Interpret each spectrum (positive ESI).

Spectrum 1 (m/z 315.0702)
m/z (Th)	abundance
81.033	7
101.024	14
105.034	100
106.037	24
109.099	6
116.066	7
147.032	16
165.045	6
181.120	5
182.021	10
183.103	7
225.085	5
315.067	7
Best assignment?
Ion formula C13H15O9+; adduct and structure open. Another ion of the same compound would help confirm this. Confidence 0.97. It comes off at 1.1 min.
Peak formulas, by exact mass: 315.067: precursor | 183.103: C10H15O3+ | 105.034: C7H5O+ | 101.024: C4H5O3+ | 81.033: C5H5O+

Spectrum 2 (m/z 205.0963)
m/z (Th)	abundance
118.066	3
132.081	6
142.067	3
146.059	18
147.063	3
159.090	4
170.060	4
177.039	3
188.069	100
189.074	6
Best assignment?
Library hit: Tryptophan; C11H12N2O2; [M+H]+; NC(Cc1c[nH]c2ccccc12)C(=O)O. Could also be O=C(O)CNCc1c[nH]c2ccccc12. Class: Indoles and derivatives. It comes off at 1.3 min.
Peak formulas, by exact mass: 188.069: C11H10NO2+ loss of NH3 | 170.060: C11H8NO+ loss of H2O + NH3 | 159.090: C10H11N2+ loss of CH2O2 | 146.059: C9H8NO+ loss of C2H5NO | 132.081: C9H10N+ loss of C2H3NO2 | 118.066: C8H8N+ loss of C3H5NO2

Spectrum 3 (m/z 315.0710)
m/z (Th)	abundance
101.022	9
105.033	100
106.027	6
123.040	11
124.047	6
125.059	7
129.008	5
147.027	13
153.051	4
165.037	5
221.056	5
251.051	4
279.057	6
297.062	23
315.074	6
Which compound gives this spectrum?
Ion formula C13H15O9+; adduct and structure open. Another ion of the same compound would help confirm this. Confidence 0.97. It comes off at 1.1 min.
Peak formulas, by exact mass: 297.062: C13H13O8+ loss of H2O | 165.037: C5H9O6+ | 125.059: C7H9O2+ | 105.033: C7H5O+ | 101.022: C4H5O3+

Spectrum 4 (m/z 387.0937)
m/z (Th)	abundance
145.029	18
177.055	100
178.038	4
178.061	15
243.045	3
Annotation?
Ion C16H19O11+, likely [M+H]+ of C16H18O11; structure open. Confidence 0.96. It comes off at 1.3 min.
Structure candidates for C16H18O11 [M+H]+, most likely first: 0.30 O-Feruloylgalactaric acid, COc1cc(C=CC(=O)OC(C(=O)O)C(O)C(O)C(O)C(=O)O)ccc1O | 0.70 other
Peak formulas, by exact mass: 177.055: C10H9O3+ | 145.029: C9H5O2+

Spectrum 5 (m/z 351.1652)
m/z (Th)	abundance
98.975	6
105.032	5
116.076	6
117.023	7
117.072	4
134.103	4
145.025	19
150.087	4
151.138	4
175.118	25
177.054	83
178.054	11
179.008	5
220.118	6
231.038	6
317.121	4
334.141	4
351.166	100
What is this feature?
Ion C16H23N4O5+, likely [M+H]+ of C16H22N4O5; structure open. Class: Carboxylic acids and derivatives. Confidence 0.95. It comes off at 1.4 min.
Structure candidates for C16H22N4O5 [M+H]+, most likely first: 0.20 COc1cc(C=CC(=O)NC(CCCNC(=N)N)C(=O)O)ccc1O (in silico) | 0.06 COc1ccc(C=CC(=O)NC(CCCN=C(N)N)C(=O)O)cc1O | 0.74 other
Peak formulas, by exact mass: 351.166: precursor | 334.141: C16H20N3O5+ loss of NH3 | 317.121: C15H17N4O4+ loss of CH6O | 220.118: C9H18NO5+ | 177.054: C10H9O3+ | 175.118: C6H15N4O2+ | 150.087: C4H12N3O3+ | 145.025: C4H5N2O4+

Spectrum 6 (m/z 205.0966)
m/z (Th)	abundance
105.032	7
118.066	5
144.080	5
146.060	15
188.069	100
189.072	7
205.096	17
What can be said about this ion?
Tentative: Tryptophan (C11H12N2O2, [M+H]+), NC(Cc1c[nH]c2ccccc12)C(=O)O, or a close isomer. Alternative with the same formula: O=C(O)CNCc1c[nH]c2ccccc12. Compound class: Organoheterocyclic compounds > Indoles and derivatives. It comes off at 1.3 min.
Peak formulas, by exact mass: 205.096: precursor | 188.069: C11H10NO2+ loss of NH3 | 146.060: C9H8NO+ loss of C2H5NO | 144.080: C10H10N+ loss of CH3NO2 | 118.066: C8H8N+ loss of C3H5NO2

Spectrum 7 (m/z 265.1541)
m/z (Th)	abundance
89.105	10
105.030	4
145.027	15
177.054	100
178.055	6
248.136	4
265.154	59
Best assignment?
Feruloylputrescine, COc1cc(C=CC(=O)NCCCCN)ccc1O; C14H20N2O3, [M+H]+. No standard was run. Class: Cinnamic acids and derivatives. Confidence 0.95. It comes off at 1.4 min.
Structure candidates for C14H20N2O3 [M+H]+, most likely first: 0.95 Feruloylputrescine, COc1cc(C=CC(=O)NCCCCN)ccc1O | 0.05 other
Peak formulas, by exact mass: 265.154: precursor | 177.054: C10H9O3+ feruloyl acylium | 145.027: C9H5O2+ | 105.030: C2H5N2O3+

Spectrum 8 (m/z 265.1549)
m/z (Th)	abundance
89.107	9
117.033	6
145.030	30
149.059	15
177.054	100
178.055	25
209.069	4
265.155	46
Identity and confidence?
C14H20N2O3, seen as [M+H]+. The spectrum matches Feruloylputrescine, COc1cc(C=CC(=O)NCCCCN)ccc1O (MSI level 2). Class: Cinnamic acids and derivatives. It comes off at 1.3 min.
Peak formulas, by exact mass: 265.155: precursor | 177.054: C10H9O3+ feruloyl acylium | 149.059: C9H9O2+ (piece *C=Cc1ccc(O)c(OC)c1) | 117.033: C8H5O+ | 89.107: C4H13N2+ (piece *NCCCCN)

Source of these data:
Organism: Citrus sinensis
Acquired on: maXis 4G
Material: leaf
Extract: ethanol (100%)
Study: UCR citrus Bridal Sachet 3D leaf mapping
